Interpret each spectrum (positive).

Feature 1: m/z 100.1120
100.112 100 precursor
85.089 1
83.086 29 C6H11+
83.060 3
82.065 7
Call: Ion formula C6H14N+; adduct and structure open. RT = 7.3 min

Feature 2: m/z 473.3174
473.318 10 precursor
417.255 40 C25H38O3P+
361.193 100 C21H30O3P+
305.129 42 C17H22O3P+
249.067 21 C13H14O3P+
200.952 2
Call: C29H46O3P+; most likely C29H45O3P as [M+H]+. No structure assigned. RT = 7.3 min.
Candidates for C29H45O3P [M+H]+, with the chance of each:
  CC(C)(C)c1ccc(OP(C)(=O)Oc2ccc(C(C)(C)C)cc2C(C)(C)C)c(C(C)(C)C)c1 0.25
  bis(2,4-ditert-butylphenyl) methyl phosphite, COP(Oc1ccc(C(C)(C)C)cc1C(C)(C)C)Oc1ccc(C(C)(C)C)cc1C(C)(C)C 0.14
  Cc1cc(C(C)(C)C)c(OP(O)Oc2ccc(C(C)(C)C)cc2C(C)(C)C)c(C(C)(C)C)c1 0.11
  something else 0.50

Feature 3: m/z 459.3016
403.240 20 C24H36O3P+
347.177 100 C20H28O3P+
291.114 65 C16H20O3P+
235.052 49 C12H12O3P+
Call: C28H44O3P+; most likely C28H43O3P as [M+H]+. No structure assigned. Likely class: Benzene and substituted derivatives. RT = 7.4 min.
Candidates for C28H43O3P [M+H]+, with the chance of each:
  bis(2,4-ditert-butylphenyl) hydrogen phosphite, CC(C)(C)c1ccc(OP(O)Oc2ccc(C(C)(C)C)cc2C(C)(C)C)c(C(C)(C)C)c1 0.49
  bis(3,5-ditert-butylphenyl) hydrogen phosphite, CC(C)(C)c1cc(OP(O)Oc2cc(C(C)(C)C)cc(C(C)(C)C)c2)cc(C(C)(C)C)c1 0.03
  bis(3,4-ditert-butylphenyl) hydrogen phosphite, CC(C)(C)c1ccc(OP(O)Oc2ccc(C(C)(C)C)c(C(C)(C)C)c2)cc1C(C)(C)C 0.03
  something else 0.45

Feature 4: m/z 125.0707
125.071 100 precursor
108.089 1
107.060 1 C6H7N2+
97.076 1
84.044 29 C4H6NO+
83.061 4 C4H7N2+
Call: Ion formula C6H9N2O+; adduct and structure open. RT = 7.5 min

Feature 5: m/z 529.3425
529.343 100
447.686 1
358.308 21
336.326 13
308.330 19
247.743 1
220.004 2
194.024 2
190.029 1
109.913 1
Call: Unknown. RT = 8.0 min

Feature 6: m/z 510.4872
492.477 14 C32H62NO2+
474.467 4
397.280 3
282.278 11 C18H36NO+
264.268 100 C18H34N+
254.248 9 C16H32NO+
252.268 9 C17H34N+
236.237 82 C16H30N+
224.237 8 C15H30N+
86.096 4
82.065 6 C5H8N+
Call: Cer 32:1;O2, C32H63NO3, [M+H]+; ceramide by its class-specific fragments. Sum composition; the individual chains are not resolved. RT = 8.0 min

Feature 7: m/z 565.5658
565.567 22 precursor
547.558 2
327.336 25 C20H43N2O+
310.310 100 C20H40NO+
309.326 35 C20H41N2+
299.305 26 C18H39N2O+
282.279 99 C18H36NO+
281.295 33 C18H37N2+
Call: Ion formula C36H73N2O2+; adduct and structure open. Likely class: Fatty Acyls. RT = 8.0 min

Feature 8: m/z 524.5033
506.493 8 C33H64NO2+
268.263 11 C17H34NO+
264.268 11 C18H34N+
250.253 100 C17H32N+
238.253 10 C16H32N+
82.065 5 C5H8N+
Call: C33H66NO3+; most likely C33H65NO3 as [M+H]+. No structure assigned. Likely class: Sphingolipids. RT = 8.2 min

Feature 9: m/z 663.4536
663.454 10 precursor
607.391 37 C38H56O4P+
551.328 54 C34H48O4P+
495.266 100 C30H40O4P+
439.203 66 C26H32O4P+
383.141 48 C22H24O4P+
327.078 26
Call: C42H63O4P, seen as [M+H]+. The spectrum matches Tris(2,4-di-tert-butylphenyl)phosphate, CC(C)(C)c1ccc(OP(=O)(Oc2ccc(C(C)(C)C)cc2C(C)(C)C)Oc2ccc(C(C)(C)C)cc2C(C)(C)C)c(C(C)(C)C)c1 (MSI level 2). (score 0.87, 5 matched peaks). RT = 8.6 min

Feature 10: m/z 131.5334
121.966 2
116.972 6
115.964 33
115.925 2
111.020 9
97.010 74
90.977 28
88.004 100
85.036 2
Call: Unassigned. RT = 9.1 min

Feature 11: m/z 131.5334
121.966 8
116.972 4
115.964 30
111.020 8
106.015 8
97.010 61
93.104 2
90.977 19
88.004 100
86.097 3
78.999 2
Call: No annotation. RT = 9.5 min

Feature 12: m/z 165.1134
165.114 72 precursor
148.087 100 C8H10N3+
124.087 47 C6H10N3+
107.060 71 C6H7N2+
83.061 37 C4H7N2+
Call: Ion formula C8H13N4+; adduct and structure open. RT = 9.7 min

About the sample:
Sample origin: Homo sapiens
MS platform: Q Exactive
Method: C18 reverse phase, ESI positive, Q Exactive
Clinical group: no disease reported
Extract: methanol-water (1:1)
Material: tooth powder
Dataset: phase2 1000 teeth
